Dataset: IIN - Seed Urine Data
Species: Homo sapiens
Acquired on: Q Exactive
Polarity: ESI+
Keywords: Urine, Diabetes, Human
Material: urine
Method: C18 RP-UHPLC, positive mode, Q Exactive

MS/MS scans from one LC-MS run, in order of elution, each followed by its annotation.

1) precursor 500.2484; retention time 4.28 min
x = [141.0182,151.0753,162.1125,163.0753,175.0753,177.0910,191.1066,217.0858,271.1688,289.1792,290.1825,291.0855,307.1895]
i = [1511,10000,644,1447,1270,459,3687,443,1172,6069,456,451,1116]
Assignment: Likely formula C24H34O10 ([M+NH4]+, ion C24H38NO10+).
Assigned peaks: m/z 141.0182 C6H5O4+ | m/z 151.0753 C9H11O2+ | m/z 162.1125 C7H16NO3+ | m/z 163.0753 C10H11O2+ | m/z 175.0753 C11H11O2+ | m/z 177.0910 C11H13O2+ | m/z 191.1066 C12H15O2+ | m/z 217.0858 C13H13O3+ | m/z 271.1688 C18H23O2+ | m/z 289.1792 C18H25O3+ | m/z 307.1895 C18H27O4+

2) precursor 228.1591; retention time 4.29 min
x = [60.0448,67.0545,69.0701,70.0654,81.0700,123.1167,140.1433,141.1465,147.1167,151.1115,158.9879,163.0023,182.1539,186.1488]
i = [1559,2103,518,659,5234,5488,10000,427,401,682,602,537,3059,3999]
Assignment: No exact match. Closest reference: 1-acetamido-4-methylcyclohexane-1-carboxylic acid, CC(=O)NC1(C(=O)O)CCC(C)CC1 ([M+H]+ 200.1281), shifted by +28.0313 (+C2H4). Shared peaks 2, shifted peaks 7. Likely C12H21NO3, observed as [M+H]+. The scaffold is a hypothesis.
Assigned peaks: m/z 60.0448 C2H6NO+ | m/z 67.0545 C5H7+ | m/z 69.0701 C5H9+ | m/z 70.0654 C4H8N+ | m/z 81.0700 C6H9+ | m/z 123.1167 C9H15+ | m/z 140.1433 C9H18N+ (C3H4O3 lost) | m/z 182.1539 C11H20NO+ (CH2O2 lost) | m/z 186.1488 C10H20NO2+ (C2H2O lost)

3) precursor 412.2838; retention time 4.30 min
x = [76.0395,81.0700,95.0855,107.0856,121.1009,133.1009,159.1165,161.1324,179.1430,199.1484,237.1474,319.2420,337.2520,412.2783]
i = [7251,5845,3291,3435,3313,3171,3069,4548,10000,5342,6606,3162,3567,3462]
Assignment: Tentative composition C26H38NO3+.
Assigned peaks: m/z 76.0395 C2H6NO2+ | m/z 81.0700 C6H9+ | m/z 95.0855 C7H11+ | m/z 107.0856 C8H11+ | m/z 121.1009 C9H13+ | m/z 133.1009 C10H13+ | m/z 159.1165 C12H15+ | m/z 161.1324 C12H17+ | m/z 179.1430 C12H19O+ | m/z 199.1484 C15H19+ | m/z 237.1474 C14H21O3+ | m/z 319.2420 C24H31+ (C2H7NO3 lost) | m/z 337.2520 C24H33O+ (C2H5NO2 lost)

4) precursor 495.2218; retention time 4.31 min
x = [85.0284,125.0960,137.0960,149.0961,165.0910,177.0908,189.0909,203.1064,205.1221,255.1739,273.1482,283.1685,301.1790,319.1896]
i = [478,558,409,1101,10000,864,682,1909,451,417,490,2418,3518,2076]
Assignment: The ion is C25H35O10+.
Assigned peaks: m/z 85.0284 C4H5O2+ | m/z 125.0960 C8H13O+ | m/z 137.0960 C9H13O+ | m/z 149.0961 C10H13O+ | m/z 165.0910 C10H13O2+ | m/z 177.0908 C11H13O2+ | m/z 189.0909 C12H13O2+ | m/z 203.1064 C13H15O2+ | m/z 205.1221 C13H17O2+ | m/z 255.1739 C18H23O+ | m/z 273.1482 C17H21O3+ | m/z 283.1685 C19H23O2+ | m/z 301.1790 C19H25O3+ | m/z 319.1896 C19H27O4+

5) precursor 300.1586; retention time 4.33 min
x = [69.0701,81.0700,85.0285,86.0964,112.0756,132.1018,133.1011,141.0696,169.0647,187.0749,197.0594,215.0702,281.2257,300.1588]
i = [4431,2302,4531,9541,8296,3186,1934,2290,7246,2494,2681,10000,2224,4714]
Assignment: Likely formula C18H21NO3 ([M+H]+, ion C18H22NO3+).
Possible structures for C18H21NO3 [M+H]+ (probability): O=C(C=CC=CC=Cc1ccc(O)c(O)c1)N1CCCCC1, p=0.44 | O=C(CC=CC=Cc1ccc2c(c1)OCO2)N1CCCCC1, p=0.03 | other, p=0.53
Assigned peaks: m/z 69.0701 C5H9+ | m/z 81.0700 C6H9+ | m/z 85.0285 C4H5O2+ | m/z 86.0964 C5H12N+ | m/z 112.0756 C6H10NO+ | m/z 132.1018 C6H14NO2+ | m/z 133.1011 C10H13+ | m/z 141.0696 C11H9+ | m/z 169.0647 C12H9O+ | m/z 187.0749 C12H11O2+ | m/z 197.0594 C13H9O2+ | m/z 215.0702 C13H11O3+ (C5H11N lost) | m/z 300.1588 C18H22NO3+ precursor

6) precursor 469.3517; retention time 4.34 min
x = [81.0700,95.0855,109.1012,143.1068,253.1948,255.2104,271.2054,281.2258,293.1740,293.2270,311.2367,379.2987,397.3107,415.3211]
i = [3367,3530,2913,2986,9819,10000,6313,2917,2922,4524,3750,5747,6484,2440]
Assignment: Likely formula C27H48O6 ([M+H]+, ion C27H49O6+). Likely class: Steroids and steroid derivatives.
Assigned peaks: m/z 81.0700 C6H9+ | m/z 95.0855 C7H11+ | m/z 109.1012 C8H13+ | m/z 143.1068 C8H15O2+ | m/z 253.1948 C19H25+ | m/z 255.2104 C19H27+ | m/z 379.2987 C27H39O+ (H10O5 lost) | m/z 397.3107 C27H41O2+ (H8O4 lost) | m/z 415.3211 C27H43O3+ (3 H2O lost)

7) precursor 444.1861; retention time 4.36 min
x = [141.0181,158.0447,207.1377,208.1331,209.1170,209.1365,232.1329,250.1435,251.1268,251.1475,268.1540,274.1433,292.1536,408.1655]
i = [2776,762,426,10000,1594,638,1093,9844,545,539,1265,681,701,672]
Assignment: The ion is C20H30NO10+.
Assigned peaks: m/z 141.0181 C6H5O4+ | m/z 158.0447 C6H8NO4+ | m/z 207.1377 C13H19O2+ | m/z 208.1331 C12H18NO2+ | m/z 209.1170 C12H17O3+ | m/z 232.1329 C14H18NO2+ | m/z 250.1435 C14H20NO3+ | m/z 251.1268 C14H19O4+ | m/z 268.1540 C14H22NO4+ | m/z 274.1433 C16H20NO3+ | m/z 292.1536 C16H22NO4+ | m/z 408.1655 C20H26NO8+ (2 H2O lost)

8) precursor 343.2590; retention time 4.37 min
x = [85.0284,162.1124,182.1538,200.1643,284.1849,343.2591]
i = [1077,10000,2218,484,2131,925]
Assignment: Tentative composition C18H35N2O4+.
Assigned peaks: m/z 85.0284 C4H5O2+ | m/z 162.1124 C7H16NO3+ | m/z 182.1538 C11H20NO+ | m/z 200.1643 C11H22NO2+ | m/z 284.1849 C15H26NO4+ (C3H9N lost) | m/z 343.2591 C18H35N2O4+ precursor
